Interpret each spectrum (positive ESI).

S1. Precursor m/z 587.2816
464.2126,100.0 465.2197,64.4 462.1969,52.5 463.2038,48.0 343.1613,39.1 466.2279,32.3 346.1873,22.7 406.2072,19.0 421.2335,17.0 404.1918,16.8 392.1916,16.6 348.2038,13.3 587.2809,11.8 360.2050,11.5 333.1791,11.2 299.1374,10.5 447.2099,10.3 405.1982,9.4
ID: Unassigned. tR 375 s.

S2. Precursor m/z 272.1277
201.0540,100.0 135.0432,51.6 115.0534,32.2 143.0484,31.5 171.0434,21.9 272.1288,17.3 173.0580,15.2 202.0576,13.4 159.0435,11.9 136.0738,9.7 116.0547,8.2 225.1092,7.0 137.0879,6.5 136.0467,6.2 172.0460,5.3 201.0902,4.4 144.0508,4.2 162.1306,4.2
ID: Putatively Piperyline (C16H17NO3, [M+H]+): O=C(C=CC=Cc1ccc2c(c1)OCO2)N1CCCC1. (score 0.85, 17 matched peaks). tR 412 s.
Fragment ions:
m/z 272.1288 precursor
m/z 201.0540 C12H9O3+ (piece *C(=O)C=CC=Cc1ccc2c(c1)OCO2)
m/z 171.0434 C11H7O2+ (loss of C5H11NO)
m/z 159.0435 C10H7O2+ (loss of C6H11NO)
m/z 143.0484 C10H7O+ (loss of C6H11NO2)
m/z 135.0432 C8H7O2+ (loss of C8H11NO)
m/z 115.0534 C9H7+ (loss of C7H11NO3)

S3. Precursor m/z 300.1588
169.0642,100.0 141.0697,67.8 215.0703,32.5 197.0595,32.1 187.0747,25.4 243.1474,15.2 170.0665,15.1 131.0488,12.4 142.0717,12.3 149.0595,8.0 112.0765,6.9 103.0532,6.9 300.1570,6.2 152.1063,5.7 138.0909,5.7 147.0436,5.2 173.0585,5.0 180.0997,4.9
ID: Composition C18H22NO3+; not identified further. Estimated probability 1.00. tR 383 s.
Fragment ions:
m/z 300.1570 precursor
m/z 215.0703 C13H11O3+ (loss of C5H11N)
m/z 197.0595 C13H9O2+ (loss of C5H13NO)
m/z 187.0747 C12H11O2+ (loss of C6H11NO)
m/z 173.0585 C11H9O2+ (loss of C7H13NO)
m/z 169.0642 C12H9O+ (loss of C6H13NO2)
m/z 152.1063 C9H14NO+ (loss of C9H8O2)
m/z 149.0595 C9H9O2+ (loss of C9H13NO)
m/z 147.0436 C9H7O2+ (loss of C9H15NO)
m/z 141.0697 C11H9+ (loss of C7H13NO3)
m/z 138.0909 C8H12NO+ (loss of C10H10O2)
m/z 131.0488 C9H7O+ (loss of C9H15NO2)
m/z 103.0532 C8H7+ (loss of C10H15NO3)

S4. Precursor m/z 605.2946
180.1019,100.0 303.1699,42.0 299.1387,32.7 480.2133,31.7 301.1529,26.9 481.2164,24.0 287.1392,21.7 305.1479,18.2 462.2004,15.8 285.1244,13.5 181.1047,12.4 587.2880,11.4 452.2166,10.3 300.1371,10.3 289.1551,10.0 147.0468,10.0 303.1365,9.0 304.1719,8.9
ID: C33H41N4O7+; most likely C33H40N4O7 as [M+H]+. No structure assigned. Likely class: Tetrapyrroles and derivatives. Estimated probability 0.95. tR 367 s.
Fragment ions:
m/z 462.2004 C26H28N3O5+ (loss of C7H13NO2)
m/z 452.2166 C25H30N3O5+ (loss of C8H11NO2)
m/z 305.1479 C16H21N2O4+
m/z 303.1699 C17H23N2O3+
m/z 303.1365 C21H19O2+
m/z 301.1529 C17H21N2O3+
m/z 300.1371 C21H18NO+
m/z 299.1387 C17H19N2O3+
m/z 287.1392 C16H19N2O3+
m/z 285.1244 C19H15N3+•
m/z 180.1019 C10H14NO2+

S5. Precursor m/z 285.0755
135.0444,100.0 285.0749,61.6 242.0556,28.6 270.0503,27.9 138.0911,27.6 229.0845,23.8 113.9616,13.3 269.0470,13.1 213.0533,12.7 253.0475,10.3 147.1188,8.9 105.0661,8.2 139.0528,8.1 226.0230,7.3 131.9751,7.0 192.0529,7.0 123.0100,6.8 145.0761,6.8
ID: Composition C16H13O5+; not identified further. Estimated probability 0.99. tR 442 s.
Fragment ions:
m/z 285.0749 precursor
m/z 270.0503 C15H10O5+•
m/z 242.0556 C14H10O4+•
m/z 229.0845 C14H13O3+ (loss of C2O2)
m/z 213.0533 C13H9O3+ (loss of C3H4O2)
m/z 135.0444 C8H7O2+ (loss of C8H6O3)
Ranked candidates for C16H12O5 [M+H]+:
biochanin A, COc1ccc(-c2coc3cc(O)cc(O)c3c2=O)cc1 (11%)
something else (89%)

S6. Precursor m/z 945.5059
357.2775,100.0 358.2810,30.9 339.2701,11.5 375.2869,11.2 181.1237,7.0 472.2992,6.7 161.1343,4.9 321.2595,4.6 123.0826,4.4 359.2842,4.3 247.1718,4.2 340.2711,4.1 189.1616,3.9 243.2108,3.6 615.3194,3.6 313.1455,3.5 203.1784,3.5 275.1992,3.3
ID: Composition C48H81O14S2+; not identified further. Likely class: Steroids and steroid derivatives. Estimated probability 0.99. tR 436 s.
Fragment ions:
m/z 375.2869 C24H39O3+
m/z 357.2775 C24H37O2+
m/z 339.2701 C21H39OS+
m/z 321.2595 C21H37S+
m/z 247.1718 C13H27O2S+
Ranked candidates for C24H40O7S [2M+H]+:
Ursodeoxycholic acid 3-sulfate, CC(CCC(=O)O)C1CCC2C3C(O)CC4CC(OS(=O)(=O)O)CCC4(C)C3CCC12C (13%)
CC(CCC(=O)O)C1CCC2C3CCC4CC(OS(=O)(=O)O)CCC4(C)C3CC(O)C12C (12%)
deoxycholic acid 12-sulfate, CC(CCC(=O)O)C1CCC2C3CCC4CC(O)CCC4(C)C3CC(OS(=O)(=O)O)C12C (6%)
Chenodeoxycholic acid sulfate, CC(CCC(=O)O)C1CCC2C3C(OS(=O)(=O)O)CC4CC(O)CCC4(C)C3CCC12C (4%)
something else (65%)

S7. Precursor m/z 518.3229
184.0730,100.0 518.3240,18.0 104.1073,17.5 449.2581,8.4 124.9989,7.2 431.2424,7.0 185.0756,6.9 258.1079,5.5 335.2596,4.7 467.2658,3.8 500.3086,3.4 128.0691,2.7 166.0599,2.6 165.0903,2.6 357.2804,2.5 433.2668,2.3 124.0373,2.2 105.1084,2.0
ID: LPC 18:3, C26H48NO7P, [M+H]+; lysophosphatidylcholine by its class-specific fragments. The chain is known only by its carbons and double bonds. tR 502 s.
Fragment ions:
m/z 518.3240 precursor
m/z 184.0730 C5H15NO4P+
m/z 124.9989 C2H6O4P+
m/z 104.1073 C5H14NO+

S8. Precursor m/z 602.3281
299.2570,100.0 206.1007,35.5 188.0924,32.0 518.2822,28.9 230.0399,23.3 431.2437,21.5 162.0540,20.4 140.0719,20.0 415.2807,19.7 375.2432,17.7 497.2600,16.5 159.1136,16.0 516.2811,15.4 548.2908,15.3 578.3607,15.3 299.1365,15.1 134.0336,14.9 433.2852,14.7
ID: Not annotated. tR 497 s.

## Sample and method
Listed for the study as a whole: Homo sapiens, Rattus norvegicus
Instrument: maXis
Preparation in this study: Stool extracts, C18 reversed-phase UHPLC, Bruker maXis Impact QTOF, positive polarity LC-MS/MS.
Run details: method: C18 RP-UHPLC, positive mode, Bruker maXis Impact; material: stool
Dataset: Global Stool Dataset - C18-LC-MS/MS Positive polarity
Keywords: Stool
MassIVE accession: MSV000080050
